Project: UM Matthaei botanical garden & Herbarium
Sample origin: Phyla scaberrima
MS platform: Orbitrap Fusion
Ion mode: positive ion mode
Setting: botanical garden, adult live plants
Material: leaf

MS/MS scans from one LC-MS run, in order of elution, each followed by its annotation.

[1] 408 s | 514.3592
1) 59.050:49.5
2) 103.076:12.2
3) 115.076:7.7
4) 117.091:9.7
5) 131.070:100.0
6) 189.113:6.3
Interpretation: Ion C24H52NO10+, likely [M+NH4]+ of C24H48O10; structure open. (p = 0.98).
Peak formulas, by exact mass: 59.050: C3H7O+ | 103.076: C5H11O2+ | 115.076: C6H11O2+ | 117.091: C6H13O2+ | 131.070: C6H11O3+ | 189.113: C9H17O4+
Possible structures for C24H48O10 [M+NH4]+ (probability): CC(O)COC(C)COC(C)COC(C)COC(C)COC(C)COC(C)COC(C)C(=O)O (in silico) 16% | CC(O)COC(C)COC(C)COC(C)C(=O)OC(C)COC(C)COC(C)COC(C)CO 8% | CC(O)COC(C)COC(C)COC(C)COC(C)COC(C)COC(C)COCCC(=O)O 4% | not listed 72%

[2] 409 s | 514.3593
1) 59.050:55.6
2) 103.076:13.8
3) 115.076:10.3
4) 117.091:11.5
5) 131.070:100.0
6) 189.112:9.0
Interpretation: Ion C24H52NO10+, likely [M+NH4]+ of C24H48O10; structure open. (p = 0.98).
Peak formulas, by exact mass: 59.050: C3H7O+ | 103.076: C5H11O2+ | 115.076: C6H11O2+ | 117.091: C6H13O2+ | 131.070: C6H11O3+ | 189.112: C9H17O4+
Possible structures for C24H48O10 [M+NH4]+ (probability): CC(O)COC(C)COC(C)COC(C)COC(C)COC(C)COC(C)COC(C)C(=O)O (in silico) 16% | CC(O)COC(C)COC(C)COC(C)C(=O)OC(C)COC(C)COC(C)COC(C)CO 8% | CC(O)COC(C)COC(C)COC(C)COC(C)COC(C)COC(C)COCCC(=O)O 4% | not listed 72%

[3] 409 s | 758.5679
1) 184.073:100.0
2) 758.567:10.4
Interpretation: PC 34:2, C42H80NO8P, [M+H]+; phosphatidylcholine by its class-specific fragments. Only the total of carbons and double bonds is known.
Peak formulas, by exact mass: 184.073: C5H15NO4P+ | 758.567: precursor

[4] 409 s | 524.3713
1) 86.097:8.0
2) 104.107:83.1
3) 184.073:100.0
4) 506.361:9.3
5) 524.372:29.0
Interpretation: LPC 18:0, C26H54NO7P, [M+H]+; lysophosphatidylcholine by its class-specific fragments. The spectrum gives chain length, not branching or attachment site.
Peak formulas, by exact mass: 86.097: C5H12N+ | 104.107: C5H14NO+ | 184.073: C5H15NO4P+ | 506.361: C26H53NO6P+ | 524.372: precursor

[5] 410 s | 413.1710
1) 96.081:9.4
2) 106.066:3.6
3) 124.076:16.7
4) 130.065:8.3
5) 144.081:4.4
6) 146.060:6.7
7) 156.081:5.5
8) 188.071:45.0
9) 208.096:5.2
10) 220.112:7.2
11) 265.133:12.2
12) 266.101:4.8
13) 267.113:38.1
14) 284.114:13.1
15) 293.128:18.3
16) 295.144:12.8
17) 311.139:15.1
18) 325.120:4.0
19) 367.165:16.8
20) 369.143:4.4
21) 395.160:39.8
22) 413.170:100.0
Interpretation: Ion C22H25N2O6+, likely [M+H]+ of C22H24N2O6; structure open. (p = 0.90).
Peak formulas, by exact mass: 96.081: C6H10N+ | 106.066: C7H8N+ | 124.076: C7H10NO+ | 130.065: C9H8N+ | 144.081: C10H10N+ | 146.060: C9H8NO+ | 156.081: C11H10N+ | 188.071: C11H10NO2+ | 220.112: C16H14N+ | 265.133: C17H17N2O+ | 267.113: C16H15N2O2+ | 293.128: C18H17N2O2+ | 295.144: C18H19N2O2+ | 311.139: C18H19N2O3+ | 367.165: C21H23N2O4+ | 395.160: C22H23N2O5+ | 413.170: precursor

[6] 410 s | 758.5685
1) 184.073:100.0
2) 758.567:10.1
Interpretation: Level 3: PC 34:2 | C42H80NO8P | [M+H]+. Sum composition; the individual chains are not resolved.
Peak formulas, by exact mass: 184.073: C5H15NO4P+ | 758.567: precursor

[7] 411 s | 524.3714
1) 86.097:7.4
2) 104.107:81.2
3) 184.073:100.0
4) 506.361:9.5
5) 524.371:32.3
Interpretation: LPC 18:0, C26H54NO7P, [M+H]+; lysophosphatidylcholine by its class-specific fragments.
Peak formulas, by exact mass: 86.097: C5H12N+ | 104.107: C5H14NO+ | 184.073: C5H15NO4P+ | 506.361: C26H53NO6P+ | 524.371: precursor

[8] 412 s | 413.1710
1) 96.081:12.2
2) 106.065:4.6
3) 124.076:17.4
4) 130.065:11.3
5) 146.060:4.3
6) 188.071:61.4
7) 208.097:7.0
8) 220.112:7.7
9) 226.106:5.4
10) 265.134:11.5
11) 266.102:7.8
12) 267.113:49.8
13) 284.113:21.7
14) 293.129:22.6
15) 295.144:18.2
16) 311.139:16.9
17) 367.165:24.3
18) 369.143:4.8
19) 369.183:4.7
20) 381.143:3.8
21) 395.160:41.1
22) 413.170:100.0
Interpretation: Ion C22H25N2O6+, likely [M+H]+ of C22H24N2O6; structure open. (p = 0.90).
Peak formulas, by exact mass: 96.081: C6H10N+ | 106.065: C7H8N+ | 124.076: C7H10NO+ | 130.065: C9H8N+ | 146.060: C9H8NO+ | 188.071: C11H10NO2+ | 208.097: C11H14NO3+ | 220.112: C16H14N+ | 265.134: C17H17N2O+ | 266.102: C13H16NO5+ | 267.113: C16H15N2O2+ | 284.113: C13H18NO6+ | 293.129: C18H17N2O2+ | 295.144: C18H19N2O2+ | 311.139: C18H19N2O3+ | 367.165: C21H23N2O4+ | 395.160: C22H23N2O5+ | 413.170: precursor

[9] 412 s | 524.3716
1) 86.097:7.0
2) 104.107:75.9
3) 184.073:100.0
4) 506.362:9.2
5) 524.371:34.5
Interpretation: Fragments are those of a lysophosphatidylcholine. Mass fits LPC 18:0, C26H54NO7P, as [M+H]+.
Peak formulas, by exact mass: 86.097: C5H12N+ | 104.107: C5H14NO+ | 184.073: C5H15NO4P+ | 506.362: C26H53NO6P+ | 524.371: precursor

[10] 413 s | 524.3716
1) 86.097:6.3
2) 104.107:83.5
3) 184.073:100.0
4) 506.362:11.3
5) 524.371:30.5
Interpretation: lysophosphatidylcholine; LPC 18:0; C26H54NO7P; [M+H]+.
Peak formulas, by exact mass: 86.097: C5H12N+ | 104.107: C5H14NO+ | 184.073: C5H15NO4P+ | 506.362: C26H53NO6P+ | 524.371: precursor

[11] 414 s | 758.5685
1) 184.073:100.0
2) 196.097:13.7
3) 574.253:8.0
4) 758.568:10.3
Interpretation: PC 34:2, C42H80NO8P, [M+H]+; phosphatidylcholine by its class-specific fragments.
Peak formulas, by exact mass: 184.073: C5H15NO4P+ | 196.097: C10H14NO3+ | 758.568: precursor

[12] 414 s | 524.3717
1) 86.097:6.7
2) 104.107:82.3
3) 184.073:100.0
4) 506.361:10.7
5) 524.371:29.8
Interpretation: LPC 18:0, C26H54NO7P, [M+H]+; lysophosphatidylcholine by its class-specific fragments. The spectrum gives chain length, not branching or attachment site.
Peak formulas, by exact mass: 86.097: C5H12N+ | 104.107: C5H14NO+ | 184.073: C5H15NO4P+ | 506.361: C26H53NO6P+ | 524.371: precursor

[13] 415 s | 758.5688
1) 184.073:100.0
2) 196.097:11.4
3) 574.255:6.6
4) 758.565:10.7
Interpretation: Level 3: PC 34:2 | C42H80NO8P | [M+H]+.
Peak formulas, by exact mass: 184.073: C5H15NO4P+ | 196.097: C10H14NO3+ | 758.565: precursor

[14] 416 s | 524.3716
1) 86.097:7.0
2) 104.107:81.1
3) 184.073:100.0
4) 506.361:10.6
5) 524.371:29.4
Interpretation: Lipid: LPC 18:0 (C26H54NO7P, [M+H]+).
Peak formulas, by exact mass: 86.097: C5H12N+ | 104.107: C5H14NO+ | 184.073: C5H15NO4P+ | 506.361: C26H53NO6P+ | 524.371: precursor

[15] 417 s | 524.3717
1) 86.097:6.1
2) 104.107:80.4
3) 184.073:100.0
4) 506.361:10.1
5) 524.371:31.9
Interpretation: Lipid: LPC 18:0 (C26H54NO7P, [M+H]+).
Peak formulas, by exact mass: 86.097: C5H12N+ | 104.107: C5H14NO+ | 184.073: C5H15NO4P+ | 506.361: C26H53NO6P+ | 524.371: precursor

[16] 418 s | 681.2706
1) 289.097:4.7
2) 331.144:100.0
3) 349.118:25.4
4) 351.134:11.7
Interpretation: Unassigned.

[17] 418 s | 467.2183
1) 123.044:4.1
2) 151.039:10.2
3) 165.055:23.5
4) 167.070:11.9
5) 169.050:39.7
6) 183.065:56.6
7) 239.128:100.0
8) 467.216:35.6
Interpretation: No annotation.

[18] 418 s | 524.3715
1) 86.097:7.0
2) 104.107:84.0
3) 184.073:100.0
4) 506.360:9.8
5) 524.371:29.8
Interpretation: lysophosphatidylcholine; LPC 18:0; C26H54NO7P; [M+H]+. Branching and the place of the chain on the backbone are not determined.
Peak formulas, by exact mass: 86.097: C5H12N+ | 104.107: C5H14NO+ | 184.073: C5H15NO4P+ | 506.360: C26H53NO6P+ | 524.371: precursor

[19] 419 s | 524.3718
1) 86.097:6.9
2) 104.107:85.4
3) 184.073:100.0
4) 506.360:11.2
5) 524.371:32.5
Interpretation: Level 3: LPC 18:0 | C26H54NO7P | [M+H]+.
Peak formulas, by exact mass: 86.097: C5H12N+ | 104.107: C5H14NO+ | 184.073: C5H15NO4P+ | 506.360: C26H53NO6P+ | 524.371: precursor

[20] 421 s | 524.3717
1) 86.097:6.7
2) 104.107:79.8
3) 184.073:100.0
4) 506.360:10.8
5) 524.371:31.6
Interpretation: Lipid: LPC 18:0 (C26H54NO7P, [M+H]+). The spectrum gives chain length, not branching or attachment site.
Peak formulas, by exact mass: 86.097: C5H12N+ | 104.107: C5H14NO+ | 184.073: C5H15NO4P+ | 506.360: C26H53NO6P+ | 524.371: precursor
